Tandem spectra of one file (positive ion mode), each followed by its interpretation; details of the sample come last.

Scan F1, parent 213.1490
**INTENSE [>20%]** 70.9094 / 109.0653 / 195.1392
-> Main product ions: 195.1392 C12H19O2+, 109.0653 C7H9O+. Composition C12H21O3+; not identified further. Estimated probability 0.92. Retention 1.5 min. Collision energy 30.
Ranked candidates for C12H20O3 [M+H]+: 0.25 (2,3,3-trimethyl-1,4-dioxaspiro[4.5]dec-7-en-8-yl)methanol, CC1OC2(CC=C(CO)CC2)OC1(C)C; 0.05 3,4-dihydro-2H-pyran-6-yl-(2-methyloxan-2-yl)methanol, CC1(C(O)C2=CCCCO2)CCCCO1; 0.04 2-tert-butyl-6-methyl-5-propan-2-ylidene-1,3-dioxan-4-one, CC(C)=C1C(=O)OC(C(C)(C)C)OC1C; 0.66 none of these

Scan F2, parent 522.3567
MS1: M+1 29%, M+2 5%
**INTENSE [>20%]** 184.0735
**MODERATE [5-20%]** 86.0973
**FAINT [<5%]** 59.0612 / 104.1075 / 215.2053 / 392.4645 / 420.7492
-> Assigned ions: 184.0735 C5H15NO4P+, 86.0973 C5H12N+. Lipid: LPC 18:1 (C26H52NO7P, [M+H]+). Double-bond position and branching are not determined. Retention 1.5 min. Collision energy 30.

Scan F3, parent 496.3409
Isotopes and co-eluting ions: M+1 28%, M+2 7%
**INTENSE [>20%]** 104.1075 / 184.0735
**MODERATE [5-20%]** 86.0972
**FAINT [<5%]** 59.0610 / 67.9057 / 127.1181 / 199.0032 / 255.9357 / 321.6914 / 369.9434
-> Assigned ions: 184.0735 C5H15NO4P+, 104.1075 C5H14NO+. Level 3: LPC 16:0 | C24H50NO7P | [M+H]+. The spectrum gives chain length, not branching or attachment site. Retention 1.6 min. Collision energy 30.

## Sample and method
Species: Homo sapiens
MS platform: Thermo Q Exactive Orbitrap
This injection: material: melanoma cells; strain: A375; extract: methanol; method: positive ion mode, C18 reversed phase; chromatography: Reversed phase; Phenomenex Kinetex C18 (30 x 2.1mm,1.7 um)
Data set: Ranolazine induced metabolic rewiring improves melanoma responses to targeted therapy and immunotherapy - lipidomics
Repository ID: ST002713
